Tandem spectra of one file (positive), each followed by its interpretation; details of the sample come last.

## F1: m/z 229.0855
130.0720 (1), 131.0483 (3, C9H7O+ (loss of C5H6O2)), 147.0435 (1, C9H7O2+ (loss of C5H6O)), 155.0847 (1, C12H11+ (loss of C2H2O3)), 158.0744 (1), 159.0454 (5), 160.0489 (1), 165.0724 (1), 171.0450 (1), 173.0564 (1), 175.0385 (17, C10H7O3+ (loss of C4H6)), 176.0434 (2), 183.0807 (1), 186.0682 (1), 187.0368 (6, C11H7O3+ (loss of C3H6)), 187.0708 (1), 188.0721 (1), 189.0528 (1), 200.0503 (1), 201.0535 (2, C12H9O3+ (loss of C2H4)), 201.0897 (1, C13H13O2+ (loss of CO)), 211.0715 (1), 213.0571 (1), 214.0623 (1), 218.0933 (1), 229.0853 (100, precursor)
Interpretation: C14H13O3+; most likely C14H12O3 as [M+H]+. No structure assigned. Retention 7.0 min.
Possible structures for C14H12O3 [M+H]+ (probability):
Seselin, CC1(C)C=Cc2c(ccc3ccc(=O)oc23)O1: 19%
Xanthyletin, CC1(C)C=Cc2cc3ccc(=O)oc3cc2O1: 11%
something else: 70%

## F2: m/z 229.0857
131.0502 (2), 147.0451 (2), 155.0840 (1, C12H11+ (loss of C2H2O3)), 159.0436 (3, C10H7O2+ (loss of C4H6O)), 171.0447 (1, C11H7O2+ (loss of C3H6O)), 172.0537 (1), 173.0625 (1), 175.0383 (15, C10H7O3+ (loss of C4H6)), 176.0436 (1), 185.0608 (1), 186.0664 (1), 187.0385 (4, C11H7O3+ (loss of C3H6)), 187.0712 (1), 188.0451 (1), 189.0528 (1, C11H9O3+ (loss of C3H4)), 201.0541 (2, C12H9O3+ (loss of C2H4)), 201.0920 (1), 213.0547 (2, C13H9O3+ (loss of CH4)), 214.0602 (3), 215.0668 (1), 219.1007 (1), 229.0856 (100, precursor)
Interpretation: Ion formula C14H13O3+; adduct and structure open. Class: Coumarins and derivatives. Retention 7.1 min.

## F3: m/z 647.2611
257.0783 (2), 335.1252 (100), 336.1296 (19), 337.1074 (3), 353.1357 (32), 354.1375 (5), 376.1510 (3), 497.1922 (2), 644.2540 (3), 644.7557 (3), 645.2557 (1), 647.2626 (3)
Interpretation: Ion formula C38H40NaO8+; adduct and structure open. Class: Coumarins and derivatives. Retention 7.0 min.

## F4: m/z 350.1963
85.0635 (13, C5H9O+), 95.0872 (4), 135.1150 (7, C10H15+), 148.1122 (87, C10H14N+), 149.1133 (6), 165.0415 (4), 206.0803 (4), 206.1159 (62, C12H16NO2+ (loss of C7H12O3)), 208.1319 (13, C12H18NO2+ (loss of C7H10O3)), 229.0844 (4), 234.1132 (36, C13H16NO3+ (loss of C6H12O2)), 235.1117 (4), 239.1451 (4), 242.0848 (4), 261.2302 (6), 266.0887 (5), 266.1386 (100, C14H20NO4+ (loss of C5H8O)), 267.1407 (22), 290.1806 (5), 298.0765 (6), 306.0747 (7), 309.0615 (4), 318.1705 (55, C18H24NO4+ (loss of CH4O)), 319.1739 (15), 322.1157 (6), 322.8706 (4), 324.0808 (10), 339.8887 (4)
Interpretation: C19H28NO5+; most likely C19H27NO5 as [M+H]+. No structure assigned. Class: Carboxylic acids and derivatives. Retention 6.9 min.

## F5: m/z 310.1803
105.0328 (55, C7H5O+), 106.0365 (3), 121.0645 (59, C8H9O+ (loss of C12H15NO)), 122.0498 (1), 122.0687 (5), 189.1261 (10, C13H17O+ (loss of C7H7NO)), 190.1274 (3), 200.2182 (1), 225.0936 (1), 242.1165 (100, C15H16NO2+ (loss of C5H8)), 243.1206 (12), 303.0591 (1), 310.1790 (33, precursor)
Interpretation: Ion formula C20H24NO2+; adduct and structure open. Class: Benzene and substituted derivatives. Retention 6.6 min.

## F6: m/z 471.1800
131.0492 (15, C9H7O+), 147.0451 (4), 159.0426 (8, C10H7O2+), 173.0625 (4), 175.0379 (36, C10H7O3+), 176.0411 (7), 189.0543 (100, C11H9O3+), 190.0562 (11), 199.0401 (7), 201.0511 (8), 203.0720 (38), 215.0695 (18, C13H11O3+), 217.0865 (5, C13H13O3+), 229.0837 (10, C14H13O3+), 241.0862 (8, C15H13O3+), 242.0858 (4), 243.0987 (4, C15H15O3+), 255.1025 (17, C16H15O3+), 269.1175 (25, C17H17O3+), 270.1270 (5), 283.1360 (13), 295.1307 (6, C19H19O3+ (loss of C10H8O3)), 297.1491 (22, C19H21O3+ (loss of C10H6O3)), 298.1455 (4), 349.0718 (12, C20H13O6+ (loss of C9H14)), 350.0693 (4), 363.0842 (5, C21H15O6+ (loss of C8H12)), 471.1815 (91, precursor)
Interpretation: C29H27O6+; most likely C29H26O6 as [M+H]+. No structure assigned. Class: Coumarins and derivatives. Retention 6.7 min.

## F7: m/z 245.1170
124.0918 (2), 128.1095 (2), 129.0697 (2, C10H9+ (loss of C5H8O3)), 131.0505 (4), 141.0727 (2), 147.0461 (1), 159.0435 (2, C10H7O2+ (loss of C5H10O)), 159.0690 (2), 162.0363 (1), 174.0660 (2), 174.0961 (2), 177.0058 (2), 177.0542 (2, C10H9O3+ (loss of C5H8)), 179.0531 (1), 181.0694 (1), 181.1217 (1), 187.0406 (1), 188.0412 (1), 188.0694 (4), 189.0544 (19, C11H9O3+ (loss of C4H8)), 190.0598 (5), 200.9519 (2), 201.0534 (2, C12H9O3+ (loss of C3H8)), 202.0459 (2), 203.0706 (4, C12H11O3+ (loss of C3H6)), 212.0693 (2), 243.1036 (2), 245.1170 (100, precursor)
Interpretation: Ion formula C15H17O3+; adduct and structure open. Class: Coumarins and derivatives. Retention 6.7 min.
Possible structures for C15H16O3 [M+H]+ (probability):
Osthole, COc1ccc2ccc(=O)oc2c1CC=C(C)C: 10%
7-methoxy-8-pent-2-enylchromen-2-one, CCC=CCc1c(OC)ccc2ccc(=O)oc12: 5%
something else: 85%

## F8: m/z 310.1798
93.0689 (1), 103.0505 (1), 104.9975 (1), 105.0330 (62, C7H5O+), 106.0365 (3), 120.0605 (1), 121.0638 (53, C8H9O+ (loss of C12H15NO)), 122.0648 (4), 189.1265 (7, C13H17O+ (loss of C7H7NO)), 211.0852 (1), 225.0814 (2), 235.0549 (1), 242.1172 (100, C15H16NO2+ (loss of C5H8)), 243.1195 (16), 244.1067 (1), 266.0754 (2), 275.0770 (4), 280.0204 (1), 294.2738 (2), 310.1805 (31, precursor)
Interpretation: Ion formula C20H24NO2+; adduct and structure open. Class: Benzene and substituted derivatives. Retention 6.6 min.

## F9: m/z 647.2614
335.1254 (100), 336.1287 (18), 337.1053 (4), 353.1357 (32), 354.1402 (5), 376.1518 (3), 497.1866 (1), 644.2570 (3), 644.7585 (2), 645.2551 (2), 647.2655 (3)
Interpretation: Ion formula C38H40NaO8+; adduct and structure open. Class: Coumarins and derivatives. Retention 7.1 min.

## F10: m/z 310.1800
105.0326 (69, C7H5O+), 105.0673 (2), 106.0358 (6), 121.0646 (53, C8H9O+ (loss of C12H15NO)), 122.0537 (2), 129.0202 (2), 134.0681 (2), 189.1281 (9, C13H17O+ (loss of C7H7NO)), 207.1386 (2), 225.0897 (5, C15H13O2+ (loss of C5H11N)), 229.0796 (2), 242.0221 (2), 242.1183 (100, C15H16NO2+ (loss of C5H8)), 243.1171 (10, C19H15+ (loss of CH9NO2)), 248.0482 (2), 251.0719 (2), 258.0645 (2), 263.1473 (2), 265.1461 (2), 267.1000 (6), 268.0640 (2), 268.1046 (3), 279.1532 (2), 288.0881 (3), 288.9300 (2), 294.0770 (2), 295.2396 (3), 310.1804 (39, precursor)
Interpretation: Ion formula C20H24NO2+; adduct and structure open. Class: Benzene and substituted derivatives. Retention 6.6 min.

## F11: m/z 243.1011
107.0860 (3, C8H11+ (loss of C7H4O3)), 121.0242 (4), 128.0623 (4), 131.0474 (18, C9H7O+ (loss of C6H8O2)), 133.0692 (4), 155.0557 (5), 159.0440 (9, C10H7O2+ (loss of C5H8O)), 168.0472 (5), 172.0488 (3), 173.0596 (9, C11H9O2+ (loss of C4H6O)), 175.0447 (6), 187.0154 (4), 187.0406 (6), 189.0538 (31, C11H9O3+ (loss of C4H6)), 190.0525 (5), 196.1135 (4), 198.9597 (4), 201.0553 (3, C12H9O3+ (loss of C3H6)), 201.0975 (3), 202.0607 (3), 204.0685 (4), 212.0659 (4), 212.0900 (7), 219.0736 (4), 220.0562 (4), 230.9248 (3), 233.0941 (3), 243.1010 (100, precursor)
Interpretation: Ion formula C15H15O3+; adduct and structure open. Class: Coumarins and derivatives. Retention 7.0 min.
Possible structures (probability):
Meranzin, COc1ccc2ccc(=O)oc2c1CC(O)C(C)(C)O as [M+H-2H2O]+: 20%
Auraptenol, C=C(C)C(O)Cc1c(OC)ccc2ccc(=O)oc12 as [M+H-H2O]+: 7%
something else: 73%

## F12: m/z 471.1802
131.0494 (13, C9H7O+), 145.0645 (4, C10H9O+), 159.0441 (5, C10H7O2+), 160.0549 (5), 173.0576 (4), 175.0387 (47, C10H7O3+), 176.0463 (4), 189.0543 (100, C11H9O3+), 190.0581 (8), 191.0597 (4), 201.0531 (5, C12H9O3+), 203.0711 (58, C12H11O3+), 204.0741 (7), 215.0679 (15, C13H11O3+), 229.0853 (9, C14H13O3+), 241.0843 (16, C15H13O3+), 243.1058 (5), 245.0806 (5, C14H13O4+), 245.1139 (6, C15H17O3+), 255.1033 (11), 269.1180 (13, C17H17O3+), 283.1350 (21), 284.1391 (5), 297.1504 (34), 298.1513 (8), 349.0733 (9), 375.0874 (5, C22H15O6+ (loss of C7H12)), 471.1796 (99, precursor)
Interpretation: C29H27O6+; most likely C29H26O6 as [M+H]+. No structure assigned. Class: Coumarins and derivatives. Retention 6.7 min.

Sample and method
Species: Citrus sinensis
Instrument: maXis 4G
Preparation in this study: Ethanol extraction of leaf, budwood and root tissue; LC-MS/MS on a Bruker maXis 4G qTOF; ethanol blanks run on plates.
Run details: material: Roots; disease rating: 2.5; genotype: rootstock 897 (Cleo x Flying Dragon Trifoliate); setting: orchard grove; strain: Ruby Red scion; extract: ethanol
Dataset: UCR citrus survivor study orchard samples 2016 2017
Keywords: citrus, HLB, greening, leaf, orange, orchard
